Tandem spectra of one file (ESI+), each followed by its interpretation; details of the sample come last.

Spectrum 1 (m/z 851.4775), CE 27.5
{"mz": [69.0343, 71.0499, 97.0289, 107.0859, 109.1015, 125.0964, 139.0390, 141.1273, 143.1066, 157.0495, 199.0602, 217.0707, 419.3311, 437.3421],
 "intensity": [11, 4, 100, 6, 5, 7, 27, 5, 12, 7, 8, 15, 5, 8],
 "assignment": ["C4H5O+", "", "C5H5O2+", "C8H11+", "C8H13+", "C8H13O+", "C7H7O3+", "C9H17O+", "C8H15O2+", "C7H9O4+", "C9H11O5+", "C9H13O6+", "C30H43O+", "C30H45O2+"]}
-> C45H71O15+; most likely C45H70O15 as [M+H]+. No structure assigned. Likely class: Steroids and steroid derivatives.

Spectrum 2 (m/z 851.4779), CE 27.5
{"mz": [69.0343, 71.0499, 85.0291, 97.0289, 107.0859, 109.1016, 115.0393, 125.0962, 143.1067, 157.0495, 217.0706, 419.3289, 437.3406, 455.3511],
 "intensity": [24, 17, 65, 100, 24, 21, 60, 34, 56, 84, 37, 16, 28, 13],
 "assignment": ["C4H5O+", "C4H7O+", "C4H5O2+", "C5H5O2+", "C8H11+", "C8H13+", "C5H7O3+", "C8H13O+", "C8H15O2+", "C7H9O4+", "C9H13O6+", "", "C30H45O2+", "C30H47O3+"]}
-> C45H71O15+; most likely C45H70O15 as [M+H]+. No structure assigned.

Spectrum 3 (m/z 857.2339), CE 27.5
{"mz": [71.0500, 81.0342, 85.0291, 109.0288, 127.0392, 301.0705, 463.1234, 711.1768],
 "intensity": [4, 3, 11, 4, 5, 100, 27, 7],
 "assignment": ["", "", "C4H5O2+", "", "C6H7O3+", "C16H13O6+", "C22H23O11+", "C31H35O19+ loss of C6H10O4"]}
-> C37H45O23+; most likely C37H44O23 as [M+H]+. No structure assigned. Likely class: Flavonoids.
Ranked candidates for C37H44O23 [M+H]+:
COc1cc(O)c2c(=O)c(OC3OC(COC(=O)CC(=O)O)C(O)C(O)C3OC3OC(C)C(O)C(O)C3O)c(-c3ccc(OC4OC(CO)C(O)C(O)C4O)cc3)oc2c1 (in silico) 7%
COc1cc(O)c2c(=O)c(OC3OC(COC(=O)CC(=O)O)C(O)C(O)C3O)c(-c3ccc(OC4OC(COC5OC(C)C(O)C(O)C5O)C(O)C(O)C4O)cc3)oc2c1 (in silico) 6%
COc1ccc(-c2oc3cc(OC4OC(COC5OC(C)C(O)C(O)C5O)C(O)C(O)C4O)cc(O)c3c(=O)c2OC2OC(COC(=O)CC(=O)O)C(O)C(O)C2O)cc1 (in silico) 5%
something else 82%

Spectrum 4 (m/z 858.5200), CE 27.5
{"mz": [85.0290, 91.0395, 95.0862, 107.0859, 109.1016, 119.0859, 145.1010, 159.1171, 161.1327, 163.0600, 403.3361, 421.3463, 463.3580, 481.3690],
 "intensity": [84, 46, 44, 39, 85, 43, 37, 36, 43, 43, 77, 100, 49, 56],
 "assignment": ["C4H5O2+", "C3H7O3+", "C7H11+", "C8H11+", "C8H13+", "C9H11+", "C11H13+", "C12H15+", "C12H17+", "C6H11O5+", "C30H43+", "C30H45O+", "C32H47O2+", "C32H49O3+"]}
-> C44H76NO15+; most likely C44H72O15 as [M+NH4]+. No structure assigned.

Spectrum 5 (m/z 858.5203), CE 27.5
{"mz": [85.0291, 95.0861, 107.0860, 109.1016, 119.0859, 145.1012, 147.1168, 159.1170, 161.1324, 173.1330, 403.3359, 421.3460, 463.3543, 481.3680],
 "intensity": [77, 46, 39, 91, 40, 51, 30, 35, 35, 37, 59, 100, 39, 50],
 "assignment": ["C4H5O2+", "C7H11+", "C8H11+", "C8H13+", "C9H11+", "C11H13+", "C11H15+", "C12H15+", "C12H17+", "C13H17+", "C30H43+", "C30H45O+", "", "C32H49O3+"]}
-> C44H76NO15+; most likely C44H72O15 as [M+NH4]+. No structure assigned.

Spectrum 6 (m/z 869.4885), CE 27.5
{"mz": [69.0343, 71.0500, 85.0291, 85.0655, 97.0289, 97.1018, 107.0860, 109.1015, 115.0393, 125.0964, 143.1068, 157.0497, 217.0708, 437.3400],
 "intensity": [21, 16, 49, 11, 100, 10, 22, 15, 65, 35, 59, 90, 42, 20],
 "assignment": ["C4H5O+", "C4H7O+", "C4H5O2+", "C5H9O+", "C5H5O2+", "C7H13+", "C8H11+", "C8H13+", "C5H7O3+", "C8H13O+", "C8H15O2+", "C7H9O4+", "C9H13O6+", ""]}
-> Level 2: Astragaloside I | C45H72O16 | [M+H]+ | CC(=O)OC1C(O)COC(OC2CCC34CC35CCC3(C)C(C6(C)CCC(C(C)(C)O)O6)C(O)CC3(C)C5CC(OC3OC(CO)C(O)C(O)C3O)C4C2(C)C)C1OC(C)=O A positional isomer or stereoisomer could give the same spectrum.

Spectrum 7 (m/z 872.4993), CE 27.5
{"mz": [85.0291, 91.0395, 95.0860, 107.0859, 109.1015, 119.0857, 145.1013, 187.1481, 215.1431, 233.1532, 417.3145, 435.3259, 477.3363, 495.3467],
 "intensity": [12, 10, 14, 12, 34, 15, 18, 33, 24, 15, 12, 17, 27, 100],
 "assignment": ["C4H5O2+", "C3H7O3+", "C7H11+", "C8H11+", "C8H13+", "C9H11+", "C11H13+", "C14H19+", "C15H19O+", "C15H21O2+", "C30H41O+", "C30H43O2+", "C32H45O3+", "C32H47O4+"]}
-> C44H74NO16+; most likely C44H70O16 as [M+NH4]+. No structure assigned.

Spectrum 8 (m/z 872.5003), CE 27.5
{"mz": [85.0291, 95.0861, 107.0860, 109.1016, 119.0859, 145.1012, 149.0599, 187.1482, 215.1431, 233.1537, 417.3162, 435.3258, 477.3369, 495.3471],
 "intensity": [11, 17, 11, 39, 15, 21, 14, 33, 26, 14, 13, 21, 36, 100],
 "assignment": ["C4H5O2+", "C7H11+", "C8H11+", "C8H13+", "C9H11+", "C11H13+", "C9H9O2+", "C14H19+", "C15H19O+", "C15H21O2+", "C30H41O+", "C30H43O2+", "C32H45O3+", "C32H47O4+"]}
-> C44H74NO16+; most likely C44H70O16 as [M+NH4]+. No structure assigned.

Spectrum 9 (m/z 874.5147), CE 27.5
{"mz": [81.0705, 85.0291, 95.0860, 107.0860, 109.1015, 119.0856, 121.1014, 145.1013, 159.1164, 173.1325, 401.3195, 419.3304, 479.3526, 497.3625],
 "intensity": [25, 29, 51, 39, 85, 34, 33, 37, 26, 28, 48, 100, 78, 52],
 "assignment": ["C6H9+", "C4H5O2+", "C7H11+", "C8H11+", "C8H13+", "C9H11+", "C9H13+", "C11H13+", "C12H15+", "C13H17+", "C30H41+", "C30H43O+", "C32H47O3+", "C32H49O4+"]}
-> C44H76NO16+; most likely C44H72O16 as [M+NH4]+. No structure assigned.

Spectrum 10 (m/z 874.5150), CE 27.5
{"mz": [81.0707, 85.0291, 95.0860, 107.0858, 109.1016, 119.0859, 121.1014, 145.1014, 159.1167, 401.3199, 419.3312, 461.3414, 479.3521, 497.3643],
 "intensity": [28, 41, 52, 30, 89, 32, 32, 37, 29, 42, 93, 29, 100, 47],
 "assignment": ["C6H9+", "C4H5O2+", "C7H11+", "C8H11+", "C8H13+", "C9H11+", "C9H13+", "C11H13+", "C12H15+", "C30H41+", "C30H43O+", "C32H45O2+", "C32H47O3+", "C32H49O4+"]}
-> C44H76NO16+; most likely C44H72O16 as [M+NH4]+. No structure assigned.

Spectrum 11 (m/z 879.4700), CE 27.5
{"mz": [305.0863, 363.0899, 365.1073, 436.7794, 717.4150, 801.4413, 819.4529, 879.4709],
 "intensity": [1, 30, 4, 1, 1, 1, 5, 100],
 "assignment": ["C12H17O9+", "C12H20NaO11+", "", "", "", "", "", "precursor"]}
-> C44H72NaO16+; most likely C44H72O16 as [M+Na]+. No structure assigned.
Ranked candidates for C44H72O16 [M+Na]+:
CC(=O)OCC1(C)C(O)CCC2(C)C1CCC1(C)C2CC=C2C3CC(C)(C)C(OC4OC(CO)C(O)C(O)C4OC4OC(CO)C(O)C(O)C4O)CC3(CO)C(O)CC21C 7%
CC(=O)OCC12CCC3(C)C4C(=CCC3(C)C1C(O)CC2C(C)C)C1(C)CC(O)C(OC2OC(COC3OC(CO)C(O)C(O)C3O)C(O)C(O)C2O)C(C)(C)C1CC4O (in silico) 5%
something else 88%

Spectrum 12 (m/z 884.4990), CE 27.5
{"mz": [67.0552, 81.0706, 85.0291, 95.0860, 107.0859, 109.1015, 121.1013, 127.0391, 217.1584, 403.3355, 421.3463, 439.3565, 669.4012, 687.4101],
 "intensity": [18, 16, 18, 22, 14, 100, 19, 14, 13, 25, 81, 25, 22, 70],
 "assignment": ["C5H7+", "C6H9+", "C4H5O2+", "C7H11+", "C8H11+", "C8H13+", "C9H13+", "C6H7O3+", "C15H21O+", "C30H43+", "C30H45O+", "C30H47O2+", "", "C39H59O10+ loss of C6H15NO6"]}
-> C45H74NO16+; most likely C45H70O16 as [M+NH4]+. No structure assigned.

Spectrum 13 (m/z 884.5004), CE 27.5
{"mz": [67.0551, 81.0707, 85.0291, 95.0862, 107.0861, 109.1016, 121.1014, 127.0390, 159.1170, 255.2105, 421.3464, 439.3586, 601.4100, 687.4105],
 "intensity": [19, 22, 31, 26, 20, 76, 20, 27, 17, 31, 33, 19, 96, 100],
 "assignment": ["C5H7+", "C6H9+", "C4H5O2+", "C7H11+", "C8H11+", "C8H13+", "C9H13+", "C6H7O3+", "C12H15+", "C19H27+", "C30H45O+", "C30H47O2+", "C36H57O7+", "C39H59O10+ loss of C6H15NO6"]}
-> C45H74NO16+; most likely C45H70O16 as [M+NH4]+. No structure assigned.

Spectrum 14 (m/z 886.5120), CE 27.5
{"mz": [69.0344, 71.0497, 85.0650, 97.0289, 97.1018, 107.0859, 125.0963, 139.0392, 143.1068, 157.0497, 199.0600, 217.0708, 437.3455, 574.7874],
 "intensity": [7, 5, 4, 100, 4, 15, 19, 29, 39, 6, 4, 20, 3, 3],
 "assignment": ["C4H5O+", "C4H7O+", "C5H9O+", "C5H5O2+", "", "C8H11+", "C8H13O+", "C7H7O3+", "C8H15O2+", "C7H9O4+", "C9H11O5+", "C9H13O6+", "", ""]}
-> Isoastragaloside I, CC(=O)OC1COC(OC2CCC34CC35CCC3(C)C(C6(C)CCC(C(C)(C)O)O6)C(O)CC3(C)C5CC(OC3OC(CO)C(O)C(O)C3O)C4C2(C)C)C(OC(C)=O)C1O or a close isomer (C45H72O16, [M+NH4]+).
Ranked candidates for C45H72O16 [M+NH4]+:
Astragaloside I, CC(=O)OC1C(O)COC(OC2CCC34CC35CCC3(C)C(C6(C)CCC(C(C)(C)O)O6)C(O)CC3(C)C5CC(OC3OC(CO)C(O)C(O)C3O)C4C2(C)C)C1OC(C)=O 19%
Isoastragaloside I, CC(=O)OC1COC(OC2CCC34CC35CCC3(C)C(C6(C)CCC(C(C)(C)O)O6)C(O)CC3(C)C5CC(OC3OC(CO)C(O)C(O)C3O)C4C2(C)C)C(OC(C)=O)C1O 12%
CC(=O)OC1COC(OC2CCC34CC35CCC3(C)C(C6(C)CCC(C(C)(C)O)O6)C(O)CC3(C)C5CC(OC3OC(CO)C(O)C(O)C3O)C4C2(C)C)C(O)C1OC(C)=O 3%
something else 66%

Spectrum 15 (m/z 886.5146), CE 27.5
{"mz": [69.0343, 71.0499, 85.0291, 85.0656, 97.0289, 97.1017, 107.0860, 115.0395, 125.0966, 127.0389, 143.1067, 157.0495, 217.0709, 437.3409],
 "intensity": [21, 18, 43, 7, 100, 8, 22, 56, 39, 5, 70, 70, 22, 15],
 "assignment": ["C4H5O+", "C4H7O+", "C4H5O2+", "C5H9O+", "C5H5O2+", "C7H13+", "C8H11+", "C5H7O3+", "C8H13O+", "C6H7O3+", "C8H15O2+", "C7H9O4+", "C9H13O6+", "C30H45O2+"]}
-> Isoastragaloside I, CC(=O)OC1COC(OC2CCC34CC35CCC3(C)C(C6(C)CCC(C(C)(C)O)O6)C(O)CC3(C)C5CC(OC3OC(CO)C(O)C(O)C3O)C4C2(C)C)C(OC(C)=O)C1O or a close isomer (C45H72O16, [M+NH4]+).
Ranked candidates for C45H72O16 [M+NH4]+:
Astragaloside I, CC(=O)OC1C(O)COC(OC2CCC34CC35CCC3(C)C(C6(C)CCC(C(C)(C)O)O6)C(O)CC3(C)C5CC(OC3OC(CO)C(O)C(O)C3O)C4C2(C)C)C1OC(C)=O 19%
Isoastragaloside I, CC(=O)OC1COC(OC2CCC34CC35CCC3(C)C(C6(C)CCC(C(C)(C)O)O6)C(O)CC3(C)C5CC(OC3OC(CO)C(O)C(O)C3O)C4C2(C)C)C(OC(C)=O)C1O 12%
CC(=O)OC1COC(OC2CCC34CC35CCC3(C)C(C6(C)CCC(C(C)(C)O)O6)C(O)CC3(C)C5CC(OC3OC(CO)C(O)C(O)C3O)C4C2(C)C)C(O)C1OC(C)=O 3%
something else 66%

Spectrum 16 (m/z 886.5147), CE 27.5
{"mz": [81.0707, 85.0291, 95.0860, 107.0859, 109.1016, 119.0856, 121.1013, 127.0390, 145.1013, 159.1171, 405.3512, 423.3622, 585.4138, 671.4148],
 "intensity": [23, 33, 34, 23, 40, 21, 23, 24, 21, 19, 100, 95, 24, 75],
 "assignment": ["C6H9+", "C4H5O2+", "C7H11+", "C8H11+", "C8H13+", "C9H11+", "C9H13+", "C6H7O3+", "C11H13+", "C12H15+", "C30H45+", "C30H47O+", "C36H57O6+", ""]}
-> C45H76NO16+; most likely C45H72O16 as [M+NH4]+. No structure assigned.

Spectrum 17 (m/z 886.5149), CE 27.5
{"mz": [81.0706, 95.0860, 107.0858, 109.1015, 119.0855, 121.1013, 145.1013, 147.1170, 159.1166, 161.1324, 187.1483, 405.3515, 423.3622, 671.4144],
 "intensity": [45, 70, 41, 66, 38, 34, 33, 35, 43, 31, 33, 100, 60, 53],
 "assignment": ["C6H9+", "C7H11+", "C8H11+", "C8H13+", "C9H11+", "C9H13+", "C11H13+", "C11H15+", "C12H15+", "C12H17+", "C14H19+", "", "", ""]}
-> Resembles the [M+NH4]+ spectrum of Bayogenin-3-O-beta-D-Glucuronopyranoside-28-O-beta-D-glucopyranosyl ester (CC1(C)CCC2(C(=O)OC3OC(CO)C(O)C(O)C3O)CCC3(C)C(=CCC4C5(C)CC(O)C(OC6OC(C(=O)O)C(O)C(O)C6O)C(C)(CO)C5CCC43C)C2C1, m/z 844.4689); the precursor differs by +C3H6. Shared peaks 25, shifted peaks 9. Ion C45H76NO16+, neutral C45H72O16. Treat the relationship as a lead only.

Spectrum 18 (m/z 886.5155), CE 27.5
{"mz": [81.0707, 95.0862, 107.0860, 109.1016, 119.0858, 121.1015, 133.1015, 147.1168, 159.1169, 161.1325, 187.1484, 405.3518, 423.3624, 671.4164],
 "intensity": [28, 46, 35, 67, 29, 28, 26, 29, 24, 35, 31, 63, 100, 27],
 "assignment": ["C6H9+", "C7H11+", "C8H11+", "C8H13+", "C9H11+", "C9H13+", "C10H13+", "C11H15+", "C12H15+", "C12H17+", "C14H19+", "C30H45+", "C30H47O+", ""]}
-> C45H76NO16+; most likely C45H72O16 as [M+NH4]+. No structure assigned.

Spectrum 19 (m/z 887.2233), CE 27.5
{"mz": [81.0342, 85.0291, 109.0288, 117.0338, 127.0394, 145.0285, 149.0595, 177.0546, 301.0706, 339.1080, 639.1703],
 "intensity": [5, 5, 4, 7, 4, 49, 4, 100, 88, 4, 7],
 "assignment": ["C5H5O+", "C4H5O2+", "", "C8H5O+", "", "C9H5O2+", "", "C10H9O3+", "C16H13O6+", "C16H19O8+", "C32H31O14+"]}
-> C41H43O22+; most likely C41H42O22 as [M+H]+. No structure assigned.

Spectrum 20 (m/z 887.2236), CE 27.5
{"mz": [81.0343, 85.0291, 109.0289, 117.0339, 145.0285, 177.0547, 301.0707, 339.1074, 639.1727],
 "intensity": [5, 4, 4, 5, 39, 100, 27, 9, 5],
 "assignment": ["C5H5O+", "C4H5O2+", "", "C8H5O+", "C9H5O2+", "C10H9O3+", "C16H13O6+", "C16H19O8+", "C32H31O14+"]}
-> C41H43O22+; most likely C41H42O22 as [M+H]+. No structure assigned.

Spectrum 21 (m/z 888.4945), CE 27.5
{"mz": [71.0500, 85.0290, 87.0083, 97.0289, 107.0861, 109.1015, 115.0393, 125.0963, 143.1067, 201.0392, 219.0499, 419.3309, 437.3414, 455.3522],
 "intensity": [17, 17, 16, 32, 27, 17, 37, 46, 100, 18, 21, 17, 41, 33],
 "assignment": ["C4H7O+", "C4H5O2+", "C3H3O3+", "C5H5O2+", "C8H11+", "C8H13+", "C5H7O3+", "C8H13O+", "C8H15O2+", "C8H9O6+", "C8H11O7+", "C30H43O+", "C30H45O2+", "C30H47O3+"]}
-> C44H74NO17+; most likely C44H70O17 as [M+NH4]+. No structure assigned.
Ranked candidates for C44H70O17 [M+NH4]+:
CC(C)(O)C1CCC(C)(C2C(O)CC3(C)C4CC(OC5OC(CO)C(O)C(O)C5O)C5C(C)(C)C(OC6OCC(O)C(OC(=O)CC(=O)O)C6O)CCC56CC46CCC23C)O1 (in silico) 13%
something else 87%

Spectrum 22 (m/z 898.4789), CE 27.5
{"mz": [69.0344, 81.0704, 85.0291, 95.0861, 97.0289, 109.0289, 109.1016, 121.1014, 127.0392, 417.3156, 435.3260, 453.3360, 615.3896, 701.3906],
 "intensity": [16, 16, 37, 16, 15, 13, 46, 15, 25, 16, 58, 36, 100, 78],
 "assignment": ["C4H5O+", "C6H9+", "C4H5O2+", "C7H11+", "C5H5O2+", "C6H5O2+", "C8H13+", "C9H13+", "C6H7O3+", "C30H41O+", "C30H43O2+", "C30H45O3+", "C36H55O8+", "C39H57O11+ loss of C6H15NO6"]}
-> C45H72NO17+; most likely C45H68O17 as [M+NH4]+. No structure assigned.

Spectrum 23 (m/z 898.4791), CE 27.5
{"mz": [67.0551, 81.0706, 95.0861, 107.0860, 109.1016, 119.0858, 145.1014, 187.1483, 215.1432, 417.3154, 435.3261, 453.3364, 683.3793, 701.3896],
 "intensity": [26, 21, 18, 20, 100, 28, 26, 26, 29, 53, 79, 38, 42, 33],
 "assignment": ["C5H7+", "C6H9+", "C7H11+", "C8H11+", "C8H13+", "C9H11+", "C11H13+", "C14H19+", "C15H19O+", "C30H41O+", "C30H43O2+", "C30H45O3+", "", "C39H57O11+ loss of C6H15NO6"]}
-> C45H72NO17+; most likely C45H68O17 as [M+NH4]+. No structure assigned.

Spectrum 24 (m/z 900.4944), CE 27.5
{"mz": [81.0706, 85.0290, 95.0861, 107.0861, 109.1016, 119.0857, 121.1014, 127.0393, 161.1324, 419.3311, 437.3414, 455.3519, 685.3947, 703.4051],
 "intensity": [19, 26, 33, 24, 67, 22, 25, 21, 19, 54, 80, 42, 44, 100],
 "assignment": ["C6H9+", "C4H5O2+", "C7H11+", "C8H11+", "C8H13+", "C9H11+", "C9H13+", "C6H7O3+", "C12H17+", "C30H43O+", "C30H45O2+", "C30H47O3+", "", "C39H59O11+ loss of C6H15NO6"]}
-> C45H74NO17+; most likely C45H70O17 as [M+NH4]+. No structure assigned.

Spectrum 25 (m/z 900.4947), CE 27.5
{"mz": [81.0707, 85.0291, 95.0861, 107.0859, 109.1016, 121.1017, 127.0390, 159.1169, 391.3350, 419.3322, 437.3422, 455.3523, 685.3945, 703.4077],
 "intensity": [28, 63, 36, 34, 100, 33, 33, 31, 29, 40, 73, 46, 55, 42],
 "assignment": ["C6H9+", "C4H5O2+", "C7H11+", "C8H11+", "C8H13+", "C9H13+", "C6H7O3+", "C12H15+", "", "C30H43O+", "C30H45O2+", "C30H47O3+", "", "C39H59O11+ loss of C6H15NO6"]}
-> C45H74NO17+; most likely C45H70O17 as [M+NH4]+. No structure assigned. Likely class: Steroids and steroid derivatives.

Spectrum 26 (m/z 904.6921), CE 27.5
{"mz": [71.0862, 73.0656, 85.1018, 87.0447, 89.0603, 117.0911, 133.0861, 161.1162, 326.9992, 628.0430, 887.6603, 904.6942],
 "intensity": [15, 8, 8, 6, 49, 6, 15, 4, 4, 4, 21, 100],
 "assignment": ["C5H11+", "C4H9O+", "C6H13+", "C4H7O2+", "C4H9O2+", "C6H13O2+", "C6H13O3+", "", "", "", "", "precursor"]}
-> C46H98NO15+; most likely C46H94O15 as [M+NH4]+. No structure assigned.
Ranked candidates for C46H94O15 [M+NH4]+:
CCCCCCCCCCCCCCCCCCOCCOCCOCCOCCOCCOCCOCCOCCOCCOCCOCCOCCOCCOCCO 49%
something else 51%

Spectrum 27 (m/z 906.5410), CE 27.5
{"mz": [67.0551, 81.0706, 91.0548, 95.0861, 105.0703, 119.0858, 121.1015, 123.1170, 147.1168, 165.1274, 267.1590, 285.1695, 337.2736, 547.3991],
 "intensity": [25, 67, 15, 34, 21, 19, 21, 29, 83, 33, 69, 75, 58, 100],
 "assignment": ["C5H7+", "C6H9+", "C7H7+", "C7H11+", "C8H9+", "C9H11+", "C9H13+", "C9H15+", "C11H15+", "C11H17O+", "C15H23O4+", "C15H25O5+", "C21H37O3+", "C33H55O6+"]}
-> C45H80NO17+; most likely C45H76O17 as [M+NH4]+. No structure assigned.

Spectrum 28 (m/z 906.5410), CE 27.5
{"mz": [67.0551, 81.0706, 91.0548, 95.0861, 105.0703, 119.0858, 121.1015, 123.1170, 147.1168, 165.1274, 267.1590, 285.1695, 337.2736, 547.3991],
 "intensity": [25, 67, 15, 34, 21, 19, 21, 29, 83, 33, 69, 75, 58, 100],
 "assignment": ["C5H7+", "C6H9+", "C7H7+", "C7H11+", "C8H9+", "C9H11+", "C9H13+", "C9H15+", "C11H15+", "C11H17O+", "C15H23O4+", "C15H25O5+", "C21H37O3+", "C33H55O6+"]}
-> C45H80NO17+; most likely C45H76O17 as [M+NH4]+. No structure assigned.

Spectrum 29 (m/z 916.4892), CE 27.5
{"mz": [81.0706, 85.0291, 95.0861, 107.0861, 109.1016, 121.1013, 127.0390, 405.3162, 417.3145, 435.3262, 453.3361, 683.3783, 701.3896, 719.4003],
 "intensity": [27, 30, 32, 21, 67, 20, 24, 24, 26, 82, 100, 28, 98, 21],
 "assignment": ["C6H9+", "C4H5O2+", "C7H11+", "C8H11+", "C8H13+", "C9H13+", "C6H7O3+", "C29H41O+", "C30H41O+", "C30H43O2+", "C30H45O3+", "", "", "C39H59O12+ loss of C6H15NO6"]}
-> C45H74NO18+; most likely C45H70O18 as [M+NH4]+. No structure assigned.

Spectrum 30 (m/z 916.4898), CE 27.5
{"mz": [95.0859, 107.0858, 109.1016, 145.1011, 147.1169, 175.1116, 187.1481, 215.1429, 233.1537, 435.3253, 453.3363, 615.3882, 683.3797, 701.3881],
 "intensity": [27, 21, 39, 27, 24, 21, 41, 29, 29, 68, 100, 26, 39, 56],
 "assignment": ["C7H11+", "C8H11+", "C8H13+", "C11H13+", "C11H15+", "C12H15O+", "C14H19+", "C15H19O+", "C15H21O2+", "C30H43O2+", "C30H45O3+", "C36H55O8+", "", ""]}
-> C45H74NO18+; most likely C45H70O18 as [M+NH4]+. No structure assigned.

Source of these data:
Species named by the depositors: Astragalus membranaceus
Mass spectrometer: Q Exactive
Study: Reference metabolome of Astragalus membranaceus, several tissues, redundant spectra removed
